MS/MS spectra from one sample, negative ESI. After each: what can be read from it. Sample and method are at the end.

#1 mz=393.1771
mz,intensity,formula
59.0138,100,C2H3O2-
71.0138,81,C3H3O2-
73.0295,28,C3H5O2-
83.0139,20,C4H3O2-
85.0295,39,C4H5O2-
89.0245,39,C3H5O3-
101.0245,81,C4H5O3-
113.0246,30,C5H5O3-
125.0245,18,C6H5O3-
131.0352,17,C5H7O4-
161.0456,29,C6H9O5-
247.1187,47,C11H19O6-
261.1342,51,C12H21O6-
393.1765,59,C17H29O10- precursor
Call: Ion formula C17H29O10-; adduct and structure open. (p = 1.00). Energy setting: 27.5.

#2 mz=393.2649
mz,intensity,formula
57.0344,1,
96.9602,7,
315.2335,2,C21H31O2- loss of C2H6O3
329.2499,1,
331.2645,29,C22H35O2- loss of CH2O3
332.2683,3,
349.2751,25,C22H37O3- loss of CO2
350.2794,3,
375.2545,4,C23H35O4- loss of H2O
393.2654,100,C23H37O5- precursor
Call: C23H37O5-; most likely C23H38O5 as [M-H]-. No structure assigned. (p = 0.92). Energy setting: 27.5.
Candidates for C23H38O5 [M-H]-, with the chance of each: Norcholic acid, CC(CC(=O)O)C1CCC2C3C(O)CC4CC(O)CCC4(C)C3CC(O)C12C: 0.38 | CC(CC(=O)O)C1CCC2C3CCC4CC(O)(O)C(O)CC4(C)C3CCC12C: 0.07 | Norhyocholic acid, CC(CC(=O)O)C1CCC2C3C(O)C(O)C4CC(O)CCC4(C)C3CCC12C: 0.05 | Noravicholic acid, CC(CC(=O)O)C1C(O)CC2C3C(O)CC4CC(O)CCC4(C)C3CCC21C: 0.03 | not listed: 0.47

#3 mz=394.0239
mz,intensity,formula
149.0120,5,
150.0200,4,
162.0198,6,
164.0355,6,C8H6NO3-
192.0306,4,C9H6NO4-
270.0409,19,C14H8NO5-
299.0438,83,C15H9NO6-•
299.9925,7,
300.0475,6,
312.0517,5,C16H10NO6- loss of H2O3S
314.0673,100,C16H12NO6- loss of SO3
315.0194,4,
315.0739,9,
394.0238,38,C16H12NO9S- precursor
Call: C16H12NO9S-; most likely C16H13NO9S as [M-H]-. No structure assigned. (p = 1.00). Energy setting: 27.5.

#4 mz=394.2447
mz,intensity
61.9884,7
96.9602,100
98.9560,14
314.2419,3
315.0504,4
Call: No annotation. Energy setting: 27.5.

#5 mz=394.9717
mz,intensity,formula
65.0033,5,C4HO-
71.0139,7,
96.9602,40,
101.0246,7,
121.0296,12,
165.0195,29,
193.0144,10,
263.1501,13,
299.9913,100,
300.9948,8,
315.0149,92,
315.0513,39,
315.1805,5,
316.0181,8,
Call: C15H7O11S-; most likely C15H8O11S as [M-H]-. No structure assigned. (p = 0.91). Energy setting: 27.5.
Candidates for C15H8O11S [M-H]-, with the chance of each: COc1c(O)cc2c(=O)oc3c(O)c(OS(=O)(=O)O)cc4c(=O)oc1c2c34: 0.04 | COc1cc(=O)c2oc(O)c3c(O)cc(=O)c4oc(OS(=O)(=O)O)c1c2c34: 0.04 | COc1cc2c(=O)oc3c(O)c(OS(=O)(=O)O)cc4c(=O)oc(c1O)c2c34 (in silico): 0.04 | not listed: 0.88

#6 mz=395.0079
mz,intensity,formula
65.0033,8,C4HO-
69.0798,3,
96.9602,28,HO4S-
97.0296,7,C5H5O2-
121.0297,25,C7H5O2-
165.0194,59,C8H5O4-
193.0142,8,C9H5O5-
300.0275,12,C15H8O7-•
315.0511,100,C16H11O7- loss of SO3
315.2541,4,
316.0540,8,
395.0081,16,C16H11O10S- precursor
Call: C16H11O10S-; most likely C16H12O10S as [M-H]-. No structure assigned. Class: Flavonoids. (p = 0.95). Energy setting: 27.5.
Candidates for C16H12O10S [M-H]-, with the chance of each: Rhamnetin 3-O-sulfate, COc1cc(O)c2c(=O)c(OS(=O)(=O)O)c(-c3ccc(O)c(O)c3)oc2c1: 0.07 | COc1cc(O)c2c(=O)c(O)c(-c3ccc(O)c(OS(=O)(=O)O)c3)oc2c1 (in silico): 0.07 | not listed: 0.86

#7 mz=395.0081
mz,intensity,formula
243.0300,7,C13H7O5-
255.0301,19,
271.0250,46,
272.0294,4,
300.0277,100,C15H8O7-•
301.0309,8,
315.0512,89,C16H11O7- loss of SO3
316.0549,8,
395.0077,16,C16H11O10S- precursor
Call: C16H11O10S-; most likely C16H12O10S as [M-H]-. No structure assigned. Class: Flavonoids. (p = 0.99). Energy setting: 27.5.
Candidates for C16H12O10S [M-H]-, with the chance of each: Persicarin, COc1cc(-c2oc3cc(O)cc(O)c3c(=O)c2OS(=O)(=O)O)ccc1O: 0.07 | COc1c(-c2ccc(O)c(OS(=O)(=O)O)c2)oc2cc(O)cc(O)c2c1=O (in silico): 0.07 | Tamarixetin 3-O-sulfate, COc1ccc(-c2oc3cc(O)cc(O)c3c(=O)c2OS(=O)(=O)O)cc1O: 0.05 | not listed: 0.81

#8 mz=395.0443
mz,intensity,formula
63.9624,12,
71.0138,8,C3H3O2-
89.0245,100,C3H5O3-
152.9865,84,C3H5O5S-
159.0453,16,C10H7O2-
175.0765,7,C11H11O2-
201.0561,12,C12H9O3-
241.0504,6,C14H9O4-
243.0664,63,C14H11O4-
244.0698,6,
269.0823,10,C16H13O4-
285.0772,7,C16H13O5-
313.0717,11,C17H13O6- loss of H2O3S
331.0825,10,C17H15O7- loss of O2S
Call: Formula only (level 4): C17H16O9S, [M-H]-. Energy setting: 27.5.

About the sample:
Source given for the study: Callistemon rigidus
Mass spectrometer: Q Exactive
Data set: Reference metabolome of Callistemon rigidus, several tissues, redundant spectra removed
